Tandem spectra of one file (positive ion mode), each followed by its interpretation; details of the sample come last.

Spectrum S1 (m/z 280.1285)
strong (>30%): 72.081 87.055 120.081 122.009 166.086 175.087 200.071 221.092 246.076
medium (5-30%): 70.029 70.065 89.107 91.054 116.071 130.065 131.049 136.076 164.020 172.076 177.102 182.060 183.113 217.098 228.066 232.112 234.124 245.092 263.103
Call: Level 3: C13H17N3O4 | [M+H]+ | asparaginyl-phenylalanine or isomer | NC(=O)CC(N)C(=O)NC(Cc1ccccc1)C(=O)O. Belongs to Organic acids and derivatives / Carboxylic acids and derivatives. Retention 0.8 min.
Annotated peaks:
- m/z 70.029 C3H4NO+
- m/z 70.065 C4H8N+
- m/z 72.081 C4H10N+
- m/z 87.055 C3H7N2O+ (loss of C10H11NO3)
- m/z 91.054 C7H7+ (loss of C6H11N3O4)
- m/z 120.081 C8H10N+ (loss of C5H8N2O4)
- m/z 130.065 C9H8N+ (loss of C4H10N2O4)
- m/z 131.049 C9H7O+ (loss of C4H11N3O3)
- m/z 166.086 C9H12NO2+ (loss of C4H6N2O2)
- m/z 172.076 C11H10NO+ (loss of C2H8N2O3)
- m/z 175.087 C10H11N2O+ (loss of C3H7NO3)
- m/z 177.102 C10H13N2O+ (loss of C3H5NO3)
- m/z 182.060 C12H8NO+ (loss of CH10N2O3)
- m/z 200.071 C12H10NO2+ (loss of CH8N2O2)
- m/z 217.098 C12H13N2O2+ (loss of CH5NO2)
- m/z 221.092 C11H13N2O3+ (loss of C2H5NO)
- m/z 234.124 C12H16N3O2+ (loss of CH2O2)
- m/z 245.092 C13H13N2O3+ (loss of H2O + NH3)
- m/z 263.103 C13H15N2O4+ (loss of NH3)

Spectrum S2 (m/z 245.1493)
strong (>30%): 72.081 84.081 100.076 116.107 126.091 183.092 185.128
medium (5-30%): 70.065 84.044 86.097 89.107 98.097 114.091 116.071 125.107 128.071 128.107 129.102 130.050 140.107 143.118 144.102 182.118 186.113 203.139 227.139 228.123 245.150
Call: Ion C11H21N2O4+, likely [M+H]+ of C11H20N2O4; structure open. Estimated probability 0.94. Retention 0.8 min.
Annotated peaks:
- m/z 70.065 C4H8N+ (loss of C7H13NO4)
- m/z 72.081 C4H10N+ (loss of C7H11NO4)
- m/z 84.044 C4H6NO+ (loss of C7H15NO3)
- m/z 84.081 C5H10N+ (loss of C6H11NO4)
- m/z 86.097 C5H12N+ (loss of C6H9NO4)
- m/z 89.107 C4H13N2+ (loss of C7H8O4)
- m/z 98.097 C6H12N+ (loss of C5H9NO4)
- m/z 100.076 C5H10NO+ (loss of C6H11NO3)
- m/z 114.091 C6H12NO+ (loss of C5H9NO3)
- m/z 116.071 C5H10NO2+ (loss of C6H11NO2)
- m/z 116.107 C6H14NO+ (loss of C5H7NO3)
- m/z 125.107 C7H13N2+ (loss of C4H8O4)
- m/z 126.091 C7H12NO+ (loss of C4H9NO3)
- m/z 128.071 C6H10NO2+ (loss of C5H11NO2)
- m/z 128.107 C7H14NO+ (loss of C4H7NO3)
- m/z 129.102 C6H13N2O+ (loss of C5H8O3)
- m/z 130.050 C5H8NO3+ (loss of C6H13NO)
- m/z 140.107 C8H14NO+ (loss of C3H7NO3)
- m/z 143.118 C7H15N2O+ (loss of C4H6O3)
- m/z 144.102 C7H14NO2+ (loss of C4H7NO2)
- m/z 182.118 C10H16NO2+ (loss of CH5NO2)
- m/z 185.128 C9H17N2O2+ (loss of C2H4O2)
- m/z 186.113 C9H16NO3+ (loss of C2H5NO)
- m/z 203.139 C9H19N2O3+ (loss of C2H2O)
- m/z 227.139 C11H19N2O3+ (loss of H2O)
- m/z 228.123 C11H18NO4+ (loss of NH3)
- m/z 245.150 precursor

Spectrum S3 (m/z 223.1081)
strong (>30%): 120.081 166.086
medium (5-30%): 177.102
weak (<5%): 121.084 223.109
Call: Glycyl-L-phenylalanine, C11H14N2O3, [M+H]+, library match (level 2). SMILES C(=O)(CN)NC(Cc1ccccc1)C(=O)O. Belongs to Carboxylic acids and derivatives. Retention 0.8 min.
Annotated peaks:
- m/z 120.081 C8H10N+ phenylalanine immonium
- m/z 166.086 C9H12NO2+ (loss of C2H3NO)
- m/z 177.102 C10H13N2O+ (loss of CH2O2)
- m/z 223.109 precursor

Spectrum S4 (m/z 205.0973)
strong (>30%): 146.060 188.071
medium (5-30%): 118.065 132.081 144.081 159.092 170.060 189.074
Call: C11H12N2O2, seen as [M+H]+. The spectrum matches Tryptophan, NC(Cc1c[nH]c2ccccc12)C(=O)O (MSI level 2). The spectrum does not separate it from O=C(O)CNCc1c[nH]c2ccccc12. Compound class: Organoheterocyclic compounds / Indoles and derivatives. Retention 0.8 min.
Annotated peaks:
- m/z 118.065 C8H8N+ (loss of C3H5NO2)
- m/z 132.081 C9H10N+ (loss of C2H3NO2)
- m/z 144.081 C10H10N+ (loss of CH3NO2)
- m/z 146.060 C9H8NO+ (loss of C2H5NO)
- m/z 159.092 C10H11N2+ (loss of CH2O2)
- m/z 170.060 C11H8NO+ (loss of H2O + NH3)
- m/z 188.071 C11H10NO2+ (loss of NH3)

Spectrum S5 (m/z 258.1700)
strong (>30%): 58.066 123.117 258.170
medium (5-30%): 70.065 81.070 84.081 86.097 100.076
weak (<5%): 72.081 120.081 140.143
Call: Ion C13H24NO4+, likely [M+H]+ of C13H23NO4; structure open. Estimated probability 0.95. Retention 0.9 min.
Candidates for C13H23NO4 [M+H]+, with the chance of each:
- 4-oxo-4-(2,2,6,6-tetramethylpiperidin-4-yl)oxybutanoic acid, CC1(C)CC(OC(=O)CCC(=O)O)CC(C)(C)N1 0.39
- COC(=O)CC(=O)OC1CC(C)(C)NC(C)(C)C1 0.07
- other 0.54
Annotated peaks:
- m/z 58.066 C3H8N+
- m/z 70.065 C4H8N+ (loss of C9H16O4)
- m/z 72.081 C4H10N+ (loss of C9H14O4)
- m/z 81.070 C6H9+ (loss of C7H15NO4)
- m/z 84.081 C5H10N+ (loss of C8H14O4)
- m/z 86.097 C5H12N+ (loss of C8H12O4)
- m/z 100.076 C5H10NO+ (loss of C8H14O3)
- m/z 120.081 C8H10N+ (loss of C5H14O4)
- m/z 123.117 C9H15+ (loss of C4H9NO4)
- m/z 140.143 C9H18N+ (loss of C4H6O4)
- m/z 258.170 precursor

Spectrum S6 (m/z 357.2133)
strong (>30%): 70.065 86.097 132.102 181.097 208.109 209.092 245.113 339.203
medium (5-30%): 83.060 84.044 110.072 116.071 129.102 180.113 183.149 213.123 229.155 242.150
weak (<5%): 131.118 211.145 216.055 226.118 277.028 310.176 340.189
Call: Ion C16H29N4O5+, likely [M+H]+ of C16H28N4O5; structure open. Estimated probability 0.98. Retention 0.9 min.
Annotated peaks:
- m/z 70.065 C4H8N+
- m/z 83.060 C4H7N2+
- m/z 84.044 C4H6NO+
- m/z 86.097 C5H12N+
- m/z 110.072 C5H8N3+
- m/z 116.071 C5H10NO2+
- m/z 129.102 C6H13N2O+
- m/z 131.118 C6H15N2O+
- m/z 132.102 C6H14NO2+
- m/z 180.113 C9H14N3O+ (loss of C7H15NO4)
- m/z 181.097 C9H13N2O2+ (loss of C7H16N2O3)
- m/z 183.149 C10H19N2O+ (loss of C6H10N2O4)
- m/z 208.109 C10H14N3O2+ (loss of C6H15NO3)
- m/z 209.092 C10H13N2O3+ (loss of C6H16N2O2)
- m/z 211.145 C11H19N2O2+ (loss of C5H10N2O3)
- m/z 213.123 C10H17N2O3+ (loss of C6H12N2O2)
- m/z 226.118 C10H16N3O3+ (loss of C6H13NO2)
- m/z 229.155 C11H21N2O3+ (loss of C5H8N2O2)
- m/z 242.150 C11H20N3O3+ (loss of C5H9NO2)
- m/z 245.113 C10H17N2O5+ (loss of C6H12N2)
- m/z 310.176 C15H24N3O4+ (loss of CH5NO)
- m/z 339.203 C16H27N4O4+ (loss of H2O)

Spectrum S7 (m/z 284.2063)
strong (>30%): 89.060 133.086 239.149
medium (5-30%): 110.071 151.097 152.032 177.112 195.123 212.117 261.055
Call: Ion C12H30NO6+, likely [M+NH4]+ of C12H26O6; structure open. Likely class: Organooxygen compounds. Estimated probability 0.90. Retention 0.9 min.
Candidates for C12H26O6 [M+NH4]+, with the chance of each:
- 3,6,9,12,15-Pentaoxaheptadecan-1-ol, CCOCCOCCOCCOCCOCCO 0.54
- other 0.46
Annotated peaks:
- m/z 89.060 C4H9O2+ (loss of C8H21NO4)
- m/z 133.086 C6H13O3+ (loss of C6H17NO3)
- m/z 151.097 C6H15O4+ (loss of C6H15NO2)
- m/z 195.123 C8H19O5+ (loss of C4H11NO)
- m/z 239.149 C10H23O6+ (loss of C2H7N)

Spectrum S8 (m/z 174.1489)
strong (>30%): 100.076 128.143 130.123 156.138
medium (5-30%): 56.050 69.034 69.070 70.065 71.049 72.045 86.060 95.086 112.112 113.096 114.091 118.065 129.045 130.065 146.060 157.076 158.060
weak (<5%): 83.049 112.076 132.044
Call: Ion C9H20NO2+, likely [M+H]+ of C9H19NO2; structure open. Estimated probability 0.81. Retention 1.0 min.
Annotated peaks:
- m/z 56.050 C3H6N+ (loss of C6H14O2)
- m/z 69.034 C4H5O+ (loss of C5H15NO)
- m/z 69.070 C5H9+ (loss of C4H11NO2)
- m/z 70.065 C4H8N+ (loss of C5H12O2)
- m/z 71.049 C4H7O+ (loss of C5H13NO)
- m/z 72.045 C3H6NO+ (loss of C6H14O)
- m/z 83.049 C5H7O+ (loss of C4H13NO)
- m/z 86.060 C4H8NO+ (loss of C5H12O)
- m/z 95.086 C7H11+ (loss of C2H9NO2)
- m/z 100.076 C5H10NO+ (loss of C4H10O)
- m/z 112.076 C6H10NO+ (loss of C3H10O)
- m/z 112.112 C7H14N+ (loss of C2H6O2)
- m/z 113.096 C7H13O+ (loss of C2H7NO)
- m/z 114.091 C6H12NO+ (loss of C3H8O)
- m/z 128.143 C8H18N+ (loss of CH2O2)
- m/z 130.123 C7H16NO+ (loss of C2H4O)
- m/z 156.138 C9H18NO+ (loss of H2O)

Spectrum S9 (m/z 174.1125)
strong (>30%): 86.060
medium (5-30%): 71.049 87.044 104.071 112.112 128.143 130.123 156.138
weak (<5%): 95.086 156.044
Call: Ion C8H16NO3+, likely [M+H]+ of C8H15NO3; structure open. Likely class: Carboxylic acids and derivatives. Estimated probability 0.92. Retention 1.0 min.
Annotated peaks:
- m/z 71.049 C4H7O+ (loss of C4H9NO2)
- m/z 86.060 C4H8NO+ (loss of C4H8O2)
- m/z 87.044 C4H7O2+ (loss of C4H9NO)
- m/z 95.086 C7H11+ (loss of CH5NO3)
- m/z 104.071 C4H10NO2+ (loss of C4H6O)
- m/z 112.112 C7H14N+ (loss of CH2O3)
- m/z 130.123 C7H16NO+ (loss of CO2)

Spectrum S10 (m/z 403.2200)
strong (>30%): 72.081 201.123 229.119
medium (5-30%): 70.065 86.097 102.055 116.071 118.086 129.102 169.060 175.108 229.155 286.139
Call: Ion C17H31N4O7+, likely [M+H]+ of C17H30N4O7; structure open. Likely class: Polypeptides. Estimated probability 0.95. Retention 1.1 min.
Annotated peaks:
- m/z 70.065 C4H8N+
- m/z 72.081 C4H10N+
- m/z 86.097 C5H12N+
- m/z 102.055 C4H8NO2+
- m/z 116.071 C5H10NO2+
- m/z 118.086 C5H12NO2+
- m/z 129.102 C6H13N2O+
- m/z 169.060 C7H9N2O3+
- m/z 175.108 C7H15N2O3+
- m/z 201.123 C9H17N2O3+
- m/z 229.119 C10H17N2O4+ (loss of C7H14N2O3)
- m/z 229.155 C11H21N2O3+ (loss of C6H10N2O4)
- m/z 286.139 C12H20N3O5+ (loss of C5H11NO2)

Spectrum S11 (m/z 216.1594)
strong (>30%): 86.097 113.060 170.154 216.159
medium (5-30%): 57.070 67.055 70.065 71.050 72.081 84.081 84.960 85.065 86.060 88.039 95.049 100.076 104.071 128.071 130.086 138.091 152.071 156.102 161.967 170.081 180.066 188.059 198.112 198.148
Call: Ion C11H22NO3+, likely [M+H]+ of C11H21NO3; structure open. Estimated probability 0.95. Retention 1.1 min.
Annotated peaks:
- m/z 57.070 C4H9+ (loss of C7H13NO3)
- m/z 67.055 C5H7+ (loss of C6H15NO3)
- m/z 70.065 C4H8N+ (loss of C7H14O3)
- m/z 71.050 C4H7O+ (loss of C7H15NO2)
- m/z 72.081 C4H10N+ (loss of C7H12O3)
- m/z 84.081 C5H10N+ (loss of C6H12O3)
- m/z 85.065 C5H9O+ (loss of C6H13NO2)
- m/z 86.060 C4H8NO+ (loss of C7H14O2)
- m/z 86.097 C5H12N+ (loss of C6H10O3)
- m/z 88.039 C3H6NO2+ (loss of C8H16O)
- m/z 95.049 C6H7O+ (loss of C5H15NO2)
- m/z 100.076 C5H10NO+ (loss of C6H12O2)
- m/z 104.071 C4H10NO2+ (loss of C7H12O)
- m/z 113.060 C6H9O2+ (loss of C5H13NO)
- m/z 128.071 C6H10NO2+ (loss of C5H12O)
- m/z 130.086 C6H12NO2+ (loss of C5H10O)
- m/z 138.091 C8H12NO+ (loss of C3H10O2)
- m/z 156.102 C8H14NO2+ (loss of C3H8O)
- m/z 170.154 C10H20NO+ (loss of CH2O2)
- m/z 216.159 precursor

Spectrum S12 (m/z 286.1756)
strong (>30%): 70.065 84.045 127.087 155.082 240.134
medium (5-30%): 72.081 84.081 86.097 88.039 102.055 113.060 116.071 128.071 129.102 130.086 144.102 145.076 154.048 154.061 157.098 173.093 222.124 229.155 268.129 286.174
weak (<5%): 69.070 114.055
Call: Ion C13H24N3O4+, likely [M+H]+ of C13H23N3O4; structure open. Estimated probability 0.94. Retention 1.1 min.
Candidates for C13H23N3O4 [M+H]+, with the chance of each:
- Gly-Pro-Ile, CCC(C)C(NC(=O)C1CCCN1C(=O)CN)C(=O)O 0.15
- Gly-Pro-Leu, CC(C)CC(NC(=O)C1CCCN1C(=O)CN)C(=O)O 0.10
- other 0.75
Annotated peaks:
- m/z 69.070 C5H9+
- m/z 70.065 C4H8N+
- m/z 72.081 C4H10N+
- m/z 84.045 C4H6NO+
- m/z 84.081 C5H10N+
- m/z 86.097 C5H12N+
- m/z 88.039 C3H6NO2+ (loss of C10H18N2O2)
- m/z 102.055 C4H8NO2+ (loss of C9H16N2O2)
- m/z 113.060 C6H9O2+ (loss of C7H15N3O2)
- m/z 114.055 C5H8NO2+ (loss of C8H16N2O2)
- m/z 116.071 C5H10NO2+ (loss of C8H14N2O2)
- m/z 127.087 C6H11N2O+ (loss of C7H13NO3)
- m/z 128.071 C6H10NO2+ (loss of C7H14N2O2)
- m/z 129.102 C6H13N2O+ (loss of C7H11NO3)
- m/z 130.086 C6H12NO2+ (loss of C7H12N2O2)
- m/z 144.102 C7H14NO2+ (loss of C6H10N2O2)
- m/z 145.076 C9H9N2+ (loss of C4H15NO4)
- m/z 154.061 C6H8N3O2+ (loss of C7H16O2)
- m/z 155.082 C7H11N2O2+ (loss of C6H13NO2)
- m/z 157.098 C7H13N2O2+ (loss of C6H11NO2)
- m/z 173.093 C7H13N2O3+ (loss of C6H11NO)
- m/z 222.124 C11H16N3O2+ (loss of C2H8O2)
- m/z 229.155 C11H21N2O3+ (loss of C2H3NO)
- m/z 240.134 C11H18N3O3+ (loss of C2H6O)
- m/z 286.174 precursor

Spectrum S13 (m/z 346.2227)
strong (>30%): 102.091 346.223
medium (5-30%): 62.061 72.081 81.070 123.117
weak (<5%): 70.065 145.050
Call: Ion C17H32NO6+, likely [M+H]+ of C17H31NO6; structure open. Estimated probability 0.98. Retention 1.1 min.
Candidates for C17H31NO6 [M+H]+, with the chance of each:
- CC1(C)CC(OC(=O)CCC(=O)OCCO)CC(C)(C)N1CCO (in silico) 0.16
- CC1(C)CC(OCCOC(=O)CCC(=O)O)CC(C)(C)N1CCO (in silico) 0.05
- other 0.79
Annotated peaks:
- m/z 62.061 C2H8NO+
- m/z 70.065 C4H8N+
- m/z 72.081 C4H10N+
- m/z 81.070 C6H9+
- m/z 102.091 C5H12NO+
- m/z 123.117 C9H15+
- m/z 145.050 C6H9O4+
- m/z 346.223 precursor

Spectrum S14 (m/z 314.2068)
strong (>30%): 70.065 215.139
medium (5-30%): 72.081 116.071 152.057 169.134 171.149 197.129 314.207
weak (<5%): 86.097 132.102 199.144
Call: Ion C15H28N3O4+, likely [M+H]+ of C15H27N3O4; structure open. Estimated probability 0.98. Retention 1.1 min.
Candidates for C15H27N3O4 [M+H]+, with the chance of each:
- Val-Pro-Val, CC(C)C(N)C(=O)N1CCCC1C(=O)NC(C(=O)O)C(C)C 0.22
- Pro-Val-Val, CC(C)C(NC(=O)C(NC(=O)C1CCCN1)C(C)C)C(=O)O 0.08
- Val-Val-Pro, CC(C)C(N)C(=O)NC(C(=O)N1CCCC1C(=O)O)C(C)C 0.06
- other 0.64
Annotated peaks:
- m/z 70.065 C4H8N+
- m/z 72.081 C4H10N+
- m/z 86.097 C5H12N+
- m/z 116.071 C5H10NO2+ (loss of C10H18N2O2)
- m/z 132.102 C6H14NO2+ (loss of C9H14N2O2)
- m/z 169.134 C9H17N2O+ (loss of C6H11NO3)
- m/z 171.149 C9H19N2O+ (loss of C6H9NO3)
- m/z 197.129 C10H17N2O2+ (loss of C5H11NO2)
- m/z 199.144 C10H19N2O2+ (loss of C5H9NO2)
- m/z 215.139 C10H19N2O3+ (loss of C5H9NO)
- m/z 314.207 precursor

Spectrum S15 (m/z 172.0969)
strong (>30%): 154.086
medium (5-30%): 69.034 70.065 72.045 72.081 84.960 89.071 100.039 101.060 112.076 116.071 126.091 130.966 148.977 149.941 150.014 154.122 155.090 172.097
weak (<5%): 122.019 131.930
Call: Ion formula C8H14NO3+; adduct and structure open. May be an in-source fragment. Estimated probability 1.00. Retention 1.2 min.
Annotated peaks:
- m/z 69.034 C4H5O+ (loss of C4H9NO2)
- m/z 70.065 C4H8N+ (loss of C4H6O3)
- m/z 72.045 C3H6NO+ (loss of C5H8O2)
- m/z 72.081 C4H10N+ (loss of C4H4O3)
- m/z 100.039 C4H6NO2+ (loss of C4H8O)
- m/z 101.060 C5H9O2+ (loss of C3H5NO)
- m/z 112.076 C6H10NO+ (loss of C2H4O2)
- m/z 116.071 C5H10NO2+ (loss of C3H4O)
- m/z 126.091 C7H12NO+ (loss of CH2O2)
- m/z 154.086 C8H12NO2+ (loss of H2O)
- m/z 172.097 precursor

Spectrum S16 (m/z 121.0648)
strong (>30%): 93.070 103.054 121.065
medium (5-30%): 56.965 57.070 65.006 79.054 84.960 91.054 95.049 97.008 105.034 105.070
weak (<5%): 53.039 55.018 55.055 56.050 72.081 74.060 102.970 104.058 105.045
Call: Ion formula C8H9O+; adduct and structure open. Estimated probability 1.00. Retention 1.2 min.
Annotated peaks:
- m/z 53.039 C4H5+ (loss of C4H4O)
- m/z 55.018 C3H3O+ (loss of C5H6)
- m/z 55.055 C4H7+ (loss of C4H2O)
- m/z 79.054 C6H7+ (loss of C2H2O)
- m/z 91.054 C7H7+ (loss of CH2O)
- m/z 93.070 C7H9+ (loss of CO)
- m/z 95.049 C6H7O+ (loss of C2H2)
- m/z 103.054 C8H7+ (loss of H2O)
- m/z 105.034 C7H5O+ (loss of CH4)
- m/z 121.065 precursor

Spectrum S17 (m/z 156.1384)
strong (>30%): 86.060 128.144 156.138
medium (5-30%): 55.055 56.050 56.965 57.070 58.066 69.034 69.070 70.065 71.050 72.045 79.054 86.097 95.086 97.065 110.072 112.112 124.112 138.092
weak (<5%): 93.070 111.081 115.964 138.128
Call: Ion C9H18NO+, likely [M+H]+ of C9H17NO; structure open. Estimated probability 0.92. Retention 1.2 min.
Annotated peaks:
- m/z 55.055 C4H7+ (loss of C5H11NO)
- m/z 56.050 C3H6N+ (loss of C6H12O)
- m/z 57.070 C4H9+ (loss of C5H9NO)
- m/z 58.066 C3H8N+ (loss of C6H10O)
- m/z 69.034 C4H5O+ (loss of C5H13N)
- m/z 69.070 C5H9+ (loss of C4H9NO)
- m/z 70.065 C4H8N+ (loss of C5H10O)
- m/z 71.050 C4H7O+ (loss of C5H11N)
- m/z 72.045 C3H6NO+ (loss of C6H12)
- m/z 79.054 C6H7+ (loss of C3H11NO)
- m/z 86.060 C4H8NO+ (loss of C5H10)
- m/z 86.097 C5H12N+ (loss of C4H6O)
- m/z 93.070 C7H9+ (loss of C2H9NO)
- m/z 95.086 C7H11+ (loss of C2H7NO)
- m/z 97.065 C6H9O+ (loss of C3H9N)
- m/z 111.081 C7H11O+ (loss of C2H7N)
- m/z 112.112 C7H14N+ (loss of C2H4O)
- m/z 124.112 C8H14N+ (loss of CH4O)
- m/z 128.144 C8H18N+ (loss of CO)
- m/z 138.128 C9H16N+ (loss of H2O)
- m/z 156.138 precursor

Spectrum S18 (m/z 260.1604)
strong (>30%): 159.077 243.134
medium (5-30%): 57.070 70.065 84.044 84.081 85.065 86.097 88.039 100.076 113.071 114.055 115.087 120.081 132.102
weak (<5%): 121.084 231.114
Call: Ion C11H22N3O4+, likely [M+H]+ of C11H21N3O4; structure open. Likely class: Carboxylic acids and derivatives. Estimated probability 0.93. Retention 1.2 min.
Annotated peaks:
- m/z 57.070 C4H9+
- m/z 70.065 C4H8N+ (loss of C7H14N2O4)
- m/z 84.044 C4H6NO+ (loss of C7H16N2O3)
- m/z 84.081 C5H10N+ (loss of C6H12N2O4)
- m/z 85.065 C5H9O+ (loss of C6H13N3O3)
- m/z 86.097 C5H12N+ (loss of C6H10N2O4)
- m/z 88.039 C3H6NO2+ (loss of C8H16N2O2)
- m/z 100.076 C5H10NO+ (loss of C6H12N2O3)
- m/z 113.071 C5H9N2O+ (loss of C6H13NO3)
- m/z 114.055 C5H8NO2+ (loss of C6H14N2O2)
- m/z 115.087 C5H11N2O+ (loss of C6H11NO3)
- m/z 120.081 C8H10N+ (loss of C3H12N2O4)
- m/z 132.102 C6H14NO2+ (loss of C5H8N2O2)
- m/z 159.077 C6H11N2O3+ (loss of C5H11NO)
- m/z 243.134 C11H19N2O4+ (loss of NH3)

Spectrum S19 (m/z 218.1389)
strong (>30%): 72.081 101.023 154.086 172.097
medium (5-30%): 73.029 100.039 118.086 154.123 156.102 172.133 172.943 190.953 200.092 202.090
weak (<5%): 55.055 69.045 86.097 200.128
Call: Ion formula C10H20NO4+; adduct and structure open. Likely class: Carboxylic acids and derivatives. Estimated probability 1.00. Retention 1.2 min.
Annotated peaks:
- m/z 55.055 C4H7+ (loss of C6H13NO4)
- m/z 72.081 C4H10N+ (loss of C6H10O4)
- m/z 73.029 C3H5O2+ (loss of C7H15NO2)
- m/z 86.097 C5H12N+ (loss of C5H8O4)
- m/z 100.039 C4H6NO2+ (loss of C6H14O2)
- m/z 101.023 C4H5O3+ (loss of C6H15NO)
- m/z 118.086 C5H12NO2+ (loss of C5H8O2)
- m/z 154.086 C8H12NO2+ (loss of C2H8O2)
- m/z 154.123 C9H16NO+ (loss of CH2O2 + H2O)
- m/z 156.102 C8H14NO2+ (loss of C2H6O2)
- m/z 172.097 C8H14NO3+ (loss of C2H6O)
- m/z 172.133 C9H18NO2+ (loss of CH2O2)
- m/z 200.128 C10H18NO3+ (loss of H2O)

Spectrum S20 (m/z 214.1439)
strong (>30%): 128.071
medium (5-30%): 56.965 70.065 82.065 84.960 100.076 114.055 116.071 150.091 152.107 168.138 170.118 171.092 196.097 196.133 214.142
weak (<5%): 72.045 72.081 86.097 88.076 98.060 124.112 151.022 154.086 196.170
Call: Ion formula C11H20NO3+; adduct and structure open. Estimated probability 1.00. Retention 1.3 min.
Annotated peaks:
- m/z 70.065 C4H8N+ (loss of C7H12O3)
- m/z 72.045 C3H6NO+ (loss of C8H14O2)
- m/z 72.081 C4H10N+ (loss of C7H10O3)
- m/z 82.065 C5H8N+ (loss of C6H12O3)
- m/z 86.097 C5H12N+ (loss of C6H8O3)
- m/z 88.076 C4H10NO+ (loss of C7H10O2)
- m/z 98.060 C5H8NO+ (loss of C6H12O2)
- m/z 100.076 C5H10NO+ (loss of C6H10O2)
- m/z 114.055 C5H8NO2+ (loss of C6H12O)
- m/z 116.071 C5H10NO2+ (loss of C6H10O)
- m/z 124.112 C8H14N+ (loss of C3H6O3)
- m/z 128.071 C6H10NO2+ (loss of C5H10O)
- m/z 150.091 C9H12NO+ (loss of C2H8O2)
- m/z 152.107 C9H14NO+ (loss of C2H6O2)
- m/z 154.086 C8H12NO2+ (loss of C3H8O)
- m/z 168.138 C10H18NO+ (loss of CH2O2)
- m/z 170.118 C9H16NO2+ (loss of C2H4O)
- m/z 196.133 C11H18NO2+ (loss of H2O)
- m/z 214.142 precursor

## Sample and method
Source given for the study: environmental samples
Instrument: Q Exactive
Preparation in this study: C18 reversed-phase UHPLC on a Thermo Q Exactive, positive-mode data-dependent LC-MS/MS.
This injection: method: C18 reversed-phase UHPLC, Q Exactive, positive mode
Project: EMP 500 Metabolomics
Tags: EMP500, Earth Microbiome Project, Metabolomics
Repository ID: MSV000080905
